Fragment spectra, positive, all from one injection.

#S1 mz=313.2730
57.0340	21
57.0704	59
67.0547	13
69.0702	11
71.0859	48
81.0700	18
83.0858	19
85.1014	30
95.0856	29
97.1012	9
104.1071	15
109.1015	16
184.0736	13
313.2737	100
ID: Formula only (level 4): ion C19H37O3+; adduct uncertain. RT = 6.0 min.
Peak formulas, by exact mass: 57.0340 C3H5O+; 57.0704 C4H9+; 67.0547 C5H7+; 69.0702 C5H9+; 71.0859 C5H11+; 81.0700 C6H9+; 83.0858 C6H11+; 85.1014 C6H13+; 95.0856 C7H11+; 97.1012 C7H13+; 109.1015 C8H13+; 313.2737 precursor

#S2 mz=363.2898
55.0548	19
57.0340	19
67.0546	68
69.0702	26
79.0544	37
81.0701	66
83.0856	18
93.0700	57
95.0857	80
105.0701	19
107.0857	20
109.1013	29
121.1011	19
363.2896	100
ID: Composition C23H39O3+; not identified further. (p = 1.00). RT = 6.1 min.
Peak formulas, by exact mass: 55.0548 C4H7+; 57.0340 C3H5O+; 67.0546 C5H7+; 69.0702 C5H9+; 79.0544 C6H7+; 81.0701 C6H9+; 83.0856 C6H11+; 93.0700 C7H9+; 95.0857 C7H11+; 105.0701 C8H9+; 107.0857 C8H11+; 109.1013 C8H13+; 121.1011 C9H13+; 363.2896 precursor

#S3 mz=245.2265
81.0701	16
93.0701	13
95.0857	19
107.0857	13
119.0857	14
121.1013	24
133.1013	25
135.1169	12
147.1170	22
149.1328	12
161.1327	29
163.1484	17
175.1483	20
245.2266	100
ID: Composition C18H29+; not identified further. (p = 1.00). RT = 5.8 min.
Peak formulas, by exact mass: 81.0701 C6H9+; 93.0701 C7H9+; 95.0857 C7H11+; 107.0857 C8H11+; 119.0857 C9H11+; 121.1013 C9H13+; 133.1013 C10H13+; 135.1169 C10H15+; 147.1170 C11H15+ (C7H14 lost); 149.1328 C11H17+ (C7H12 lost); 161.1327 C12H17+ (C6H12 lost); 163.1484 C12H19+ (C6H10 lost); 175.1483 C13H19+ (C5H10 lost); 245.2266 precursor

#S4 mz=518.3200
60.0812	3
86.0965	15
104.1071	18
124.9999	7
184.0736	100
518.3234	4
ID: Composition C24H50NNaO7P+; not identified further. Likely class: Glycerophospholipids. This ion alone may not settle the call. (p = 0.94). RT = 5.6 min.
Peak formulas, by exact mass: 86.0965 C5H12N+; 104.1071 C5H14NO+; 518.3234 precursor

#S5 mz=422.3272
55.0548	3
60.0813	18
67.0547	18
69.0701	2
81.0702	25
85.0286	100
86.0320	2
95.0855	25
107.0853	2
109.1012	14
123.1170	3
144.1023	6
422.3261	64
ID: Composition C25H44NO4+; not identified further. Likely class: Fatty Acyls. (p = 1.00). RT = 6.0 min.
Peak formulas, by exact mass: 60.0813 C3H10N+; 67.0547 C5H7+; 81.0702 C6H9+; 85.0286 C4H5O2+; 95.0855 C7H11+; 109.1012 C8H13+; 144.1023 C7H14NO2+; 422.3261 precursor

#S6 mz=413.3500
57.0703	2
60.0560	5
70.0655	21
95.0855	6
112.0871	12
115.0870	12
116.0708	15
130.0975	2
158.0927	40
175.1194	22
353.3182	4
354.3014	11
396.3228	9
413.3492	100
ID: C16:0 N-Acyl Arginine, C22H44N4O3, [M+H]+, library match (level 2). SMILES CCCCCCCCCCCCCCCC(=O)NC(CCCN=C(N)N)C(=O)O Chain, branch and double-bond positions are not determined. RT = 5.9 min.
Peak formulas, by exact mass: 57.0703 C4H9+; 70.0655 C4H8N+; 95.0855 C7H11+; 112.0871 C5H10N3+; 115.0870 C5H11N2O+; 116.0708 C5H10NO2+; 130.0975 C5H12N3O+; 158.0927 C6H12N3O2+; 175.1194 C6H15N4O2+; 354.3014 C21H40NO3+ (CH5N3 lost); 396.3228 C22H42N3O3+ (NH3 lost); 413.3492 precursor

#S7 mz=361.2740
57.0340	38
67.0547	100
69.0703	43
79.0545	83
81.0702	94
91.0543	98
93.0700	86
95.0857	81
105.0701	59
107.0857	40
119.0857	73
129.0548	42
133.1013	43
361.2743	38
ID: Composition C23H37O3+; not identified further. (p = 1.00). RT = 5.9 min.
Peak formulas, by exact mass: 57.0340 C3H5O+; 67.0547 C5H7+; 69.0703 C5H9+; 79.0545 C6H7+; 81.0702 C6H9+; 91.0543 C7H7+; 93.0700 C7H9+; 95.0857 C7H11+; 105.0701 C8H9+; 107.0857 C8H11+; 119.0857 C9H11+; 129.0548 C6H9O3+; 133.1013 C10H13+; 361.2743 precursor

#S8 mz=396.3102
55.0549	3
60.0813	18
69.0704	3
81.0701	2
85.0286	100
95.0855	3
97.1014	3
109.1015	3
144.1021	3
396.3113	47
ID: Composition C23H42NO4+; not identified further. Likely class: Fatty Acyls. (p = 1.00). RT = 5.7 min.
Peak formulas, by exact mass: 60.0813 C3H10N+; 85.0286 C4H5O2+; 396.3113 precursor

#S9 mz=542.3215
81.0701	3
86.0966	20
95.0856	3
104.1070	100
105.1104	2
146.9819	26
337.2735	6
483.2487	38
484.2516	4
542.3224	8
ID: Composition C26H50NNaO7P+; not identified further. Likely class: Glycerophospholipids. (p = 0.97). RT = 6.1 min.
Peak formulas, by exact mass: 86.0966 C5H12N+; 104.1070 C5H14NO+; 146.9819 C2H5NaO4P+; 337.2735 C21H37O3+; 483.2487 C23H41NaO7P+ (C3H9N lost); 542.3224 precursor

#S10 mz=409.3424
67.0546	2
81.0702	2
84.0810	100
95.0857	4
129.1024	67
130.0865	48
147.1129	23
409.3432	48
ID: C24H44N2O3, seen as [M+H]+: FA 18:2 amide of lysine. Compound class: N-acyl amide. RT = 5.7 min.
Peak formulas, by exact mass: 67.0546 C5H7+; 81.0702 C6H9+; 84.0810 C5H10N+; 95.0857 C7H11+; 130.0865 C6H12NO2+; 147.1129 C6H15N2O2+; 409.3432 precursor

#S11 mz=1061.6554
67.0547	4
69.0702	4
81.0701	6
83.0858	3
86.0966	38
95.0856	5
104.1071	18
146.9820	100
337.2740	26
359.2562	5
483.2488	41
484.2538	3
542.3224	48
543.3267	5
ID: Composition C52H100N2NaO14P2+; not identified further. Likely class: Glycerophospholipids. (p = 0.90). RT = 5.9 min.
Peak formulas, by exact mass: 69.0702 C5H9+; 81.0701 C6H9+; 86.0966 C5H12N+; 95.0856 C7H11+; 104.1071 C5H14NO+; 146.9820 C2H5NaO4P+; 359.2562 C21H36NaO3+

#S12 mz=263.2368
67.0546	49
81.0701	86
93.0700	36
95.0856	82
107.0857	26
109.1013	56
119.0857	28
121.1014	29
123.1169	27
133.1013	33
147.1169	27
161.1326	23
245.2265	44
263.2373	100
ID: Composition C18H31O+; not identified further. Likely class: Fatty Acyls. (p = 1.00). RT = 5.8 min.
Peak formulas, by exact mass: 67.0546 C5H7+; 81.0701 C6H9+; 93.0700 C7H9+; 95.0856 C7H11+; 107.0857 C8H11+; 109.1013 C8H13+; 119.0857 C9H11+; 121.1014 C9H13+; 123.1169 C9H15+; 133.1013 C10H13+; 147.1169 C11H15+; 161.1326 C12H17+; 245.2265 C18H29+ (H2O lost); 263.2373 precursor

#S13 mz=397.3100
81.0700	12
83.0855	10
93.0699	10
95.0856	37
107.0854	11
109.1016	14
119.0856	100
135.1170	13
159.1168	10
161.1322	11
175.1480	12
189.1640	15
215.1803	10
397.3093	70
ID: Composition C27H41O2+; not identified further. Likely class: Steroids and steroid derivatives. (p = 0.99). RT = 5.6 min.
Peak formulas, by exact mass: 81.0700 C6H9+; 83.0855 C6H11+; 93.0699 C7H9+; 95.0856 C7H11+; 107.0854 C8H11+; 109.1016 C8H13+; 119.0856 C9H11+; 135.1170 C10H15+; 159.1168 C12H15+; 161.1322 C12H17+; 175.1480 C13H19+; 189.1640 C14H21+; 215.1803 C16H23+; 397.3093 precursor

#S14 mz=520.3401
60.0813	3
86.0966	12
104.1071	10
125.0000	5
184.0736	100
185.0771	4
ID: [M+H]+ of LPC 18:2, C26H50NO7P (rule-based lipid annotation). The chain is known only by its carbons and double bonds. RT = 5.8 min.
Peak formulas, by exact mass: 86.0966 C5H12N+; 104.1071 C5H14NO+; 125.0000 C2H6O4P+; 184.0736 C5H15NO4P+

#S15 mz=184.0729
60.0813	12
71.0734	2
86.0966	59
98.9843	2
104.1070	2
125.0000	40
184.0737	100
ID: Composition C5H15NO4P+; not identified further. (p = 1.00). RT = 5.9 min.
Peak formulas, by exact mass: 60.0813 C3H10N+; 86.0966 C5H12N+ (H3PO4 lost); 125.0000 C2H6O4P+ (C3H9N lost); 184.0737 precursor

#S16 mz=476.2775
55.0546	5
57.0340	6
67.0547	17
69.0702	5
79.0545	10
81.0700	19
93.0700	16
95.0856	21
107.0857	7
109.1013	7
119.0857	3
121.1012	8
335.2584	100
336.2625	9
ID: Level 3: LPE 18:3 | C23H42NO7P | [M+H]+. RT = 5.6 min.
Peak formulas, by exact mass: 55.0546 C4H7+; 57.0340 C3H5O+; 67.0547 C5H7+; 69.0702 C5H9+; 79.0545 C6H7+; 81.0700 C6H9+; 93.0700 C7H9+; 95.0856 C7H11+; 107.0857 C8H11+; 109.1013 C8H13+; 121.1012 C9H13+; 335.2584 C21H35O3+

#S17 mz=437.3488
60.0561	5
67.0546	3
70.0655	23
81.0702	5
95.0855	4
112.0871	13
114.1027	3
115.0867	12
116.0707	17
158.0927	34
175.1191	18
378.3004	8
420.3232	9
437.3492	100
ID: Ion C24H45N4O3+, likely [M+H]+ of C24H44N4O3; structure open. Likely class: Carboxylic acids and derivatives. (p = 0.99). RT = 5.8 min.
Peak formulas, by exact mass: 67.0546 C5H7+; 70.0655 C4H8N+; 81.0702 C6H9+; 95.0855 C7H11+; 112.0871 C5H10N3+; 114.1027 C5H12N3+; 115.0867 C5H11N2O+; 116.0707 C5H10NO2+; 158.0927 C6H12N3O2+; 175.1191 C6H15N4O2+; 378.3004 C23H40NO3+ (CH5N3 lost); 420.3232 C24H42N3O3+ (NH3 lost); 437.3492 precursor

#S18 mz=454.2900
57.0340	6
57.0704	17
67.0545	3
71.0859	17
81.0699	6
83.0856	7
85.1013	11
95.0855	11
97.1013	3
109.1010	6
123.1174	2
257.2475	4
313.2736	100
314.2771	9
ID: Composition C21H45NO7P+; not identified further. Likely class: Glycerophospholipids. (p = 1.00). RT = 6.0 min.
Peak formulas, by exact mass: 57.0340 C3H5O+; 57.0704 C4H9+; 71.0859 C5H11+; 81.0699 C6H9+; 83.0856 C6H11+; 85.1013 C6H13+; 95.0855 C7H11+; 109.1010 C8H13+; 257.2475 C16H33O2+; 313.2736 C19H37O3+

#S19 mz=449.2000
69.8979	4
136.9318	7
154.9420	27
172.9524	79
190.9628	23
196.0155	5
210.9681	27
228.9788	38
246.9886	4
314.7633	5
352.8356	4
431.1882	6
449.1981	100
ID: No annotation. RT = 6.1 min

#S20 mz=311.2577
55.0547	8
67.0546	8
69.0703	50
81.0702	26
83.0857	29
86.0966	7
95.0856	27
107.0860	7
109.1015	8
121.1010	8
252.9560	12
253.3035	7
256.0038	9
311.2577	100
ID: Formula only (level 4): ion C19H35O3+; adduct uncertain. RT = 5.7 min.
Peak formulas, by exact mass: 55.0547 C4H7+; 67.0546 C5H7+; 69.0703 C5H9+; 81.0702 C6H9+; 83.0857 C6H11+; 95.0856 C7H11+; 107.0860 C8H11+; 109.1015 C8H13+; 121.1010 C9H13+; 311.2577 precursor

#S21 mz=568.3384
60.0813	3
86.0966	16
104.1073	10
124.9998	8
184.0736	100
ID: LPC 22:6, C30H50NO7P, [M+H]+; lysophosphatidylcholine by its class-specific fragments. RT = 5.8 min.
Peak formulas, by exact mass: 86.0966 C5H12N+; 104.1073 C5H14NO+; 124.9998 C2H6O4P+; 184.0736 C5H15NO4P+

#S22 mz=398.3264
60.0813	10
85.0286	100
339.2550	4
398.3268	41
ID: [M+H]+ of CAR 16:1, C23H43NO4 (rule-based lipid annotation). RT = 6.1 min.
Peak formulas, by exact mass: 60.0813 C3H10N+; 85.0286 C4H5O2+; 398.3268 precursor

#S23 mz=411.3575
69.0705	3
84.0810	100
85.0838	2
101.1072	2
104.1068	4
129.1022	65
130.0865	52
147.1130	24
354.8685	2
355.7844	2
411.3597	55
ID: Ion C24H47N2O3+, likely [M+H]+ of C24H46N2O3; structure open. Likely class: Carboxylic acids and derivatives. (p = 1.00). RT = 6.0 min.
Peak formulas, by exact mass: 84.0810 C5H10N+; 130.0865 C6H12NO2+; 147.1130 C6H15N2O2+; 411.3597 precursor

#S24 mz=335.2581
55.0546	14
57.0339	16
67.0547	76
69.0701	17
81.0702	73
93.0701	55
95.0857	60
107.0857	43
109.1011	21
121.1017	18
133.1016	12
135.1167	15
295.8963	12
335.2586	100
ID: Composition C21H35O3+; not identified further. (p = 1.00). RT = 5.6 min.
Peak formulas, by exact mass: 55.0546 C4H7+; 57.0339 C3H5O+; 67.0547 C5H7+; 69.0701 C5H9+; 81.0702 C6H9+; 93.0701 C7H9+; 95.0857 C7H11+; 107.0857 C8H11+; 109.1011 C8H13+; 121.1017 C9H13+; 133.1016 C10H13+; 135.1167 C10H15+; 335.2586 precursor

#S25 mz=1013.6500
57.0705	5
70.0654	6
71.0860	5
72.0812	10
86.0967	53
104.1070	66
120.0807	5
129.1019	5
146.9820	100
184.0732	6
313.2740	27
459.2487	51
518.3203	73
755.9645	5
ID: Composition C48H100N2NaO14P2+; not identified further. Likely class: Glycerophospholipids. (p = 0.99). RT = 6.1 min.
Peak formulas, by exact mass: 57.0705 C4H9+; 70.0654 C4H8N+; 71.0860 C5H11+; 72.0812 C4H10N+; 86.0967 C5H12N+; 104.1070 C5H14NO+; 120.0807 C8H10N+; 146.9820 C2H5NaO4P+

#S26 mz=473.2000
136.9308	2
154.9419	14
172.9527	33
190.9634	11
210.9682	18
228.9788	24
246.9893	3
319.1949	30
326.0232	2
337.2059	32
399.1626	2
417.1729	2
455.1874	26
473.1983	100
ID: Unknown. RT = 5.8 min

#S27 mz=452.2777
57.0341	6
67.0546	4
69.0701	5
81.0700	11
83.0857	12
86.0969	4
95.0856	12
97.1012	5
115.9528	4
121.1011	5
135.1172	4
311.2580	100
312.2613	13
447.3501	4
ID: LPE 16:1, C21H42NO7P, [M+H]+; lysophosphatidylethanolamine by its class-specific fragments. The chain is known only by its carbons and double bonds. RT = 5.6 min.
Peak formulas, by exact mass: 57.0341 C3H5O+; 69.0701 C5H9+; 81.0700 C6H9+; 83.0857 C6H11+; 95.0856 C7H11+; 97.1012 C7H13+; 121.1011 C9H13+; 135.1172 C10H15+; 311.2580 C19H35O3+

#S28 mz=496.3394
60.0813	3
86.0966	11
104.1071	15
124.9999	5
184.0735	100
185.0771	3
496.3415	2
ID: lysophosphatidylcholine; LPC 16:0; C24H50NO7P; [M+H]+. RT = 6.0 min.
Peak formulas, by exact mass: 86.0966 C5H12N+; 104.1071 C5H14NO+; 124.9999 C2H6O4P+; 184.0735 C5H15NO4P+; 496.3415 precursor

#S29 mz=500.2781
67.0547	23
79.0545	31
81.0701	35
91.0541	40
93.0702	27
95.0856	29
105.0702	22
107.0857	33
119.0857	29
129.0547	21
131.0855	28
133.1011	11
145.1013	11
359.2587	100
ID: Level 3: LPE 20:5 | C25H42NO7P | [M+H]+. RT = 5.6 min.
Peak formulas, by exact mass: 67.0547 C5H7+; 79.0545 C6H7+; 81.0701 C6H9+; 91.0541 C7H7+; 93.0702 C7H9+; 95.0856 C7H11+; 105.0702 C8H9+; 107.0857 C8H11+; 119.0857 C9H11+; 129.0547 C6H9O3+; 131.0855 C10H11+; 133.1011 C10H13+; 145.1013 C11H13+; 359.2587 C23H35O3+

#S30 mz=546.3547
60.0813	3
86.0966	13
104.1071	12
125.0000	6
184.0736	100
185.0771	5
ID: Lipid: LPC 20:3 (C28H52NO7P, [M+H]+). Double-bond position and branching are not determined. RT = 6.1 min.
Peak formulas, by exact mass: 86.0966 C5H12N+; 104.1071 C5H14NO+; 125.0000 C2H6O4P+; 184.0736 C5H15NO4P+

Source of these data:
Organism: Mus musculus
Mass spectrometer: Q Exactive
Study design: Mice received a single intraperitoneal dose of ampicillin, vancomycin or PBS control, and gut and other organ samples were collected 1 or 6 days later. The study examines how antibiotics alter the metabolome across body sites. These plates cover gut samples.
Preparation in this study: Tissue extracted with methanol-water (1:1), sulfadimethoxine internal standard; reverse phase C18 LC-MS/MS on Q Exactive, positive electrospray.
This injection: material: jejunum; extract: methanol-water (1:1); method: reverse phase C18, positive ESI, Q Exactive
Data set: ABX 3D Mouse Plates 1-16
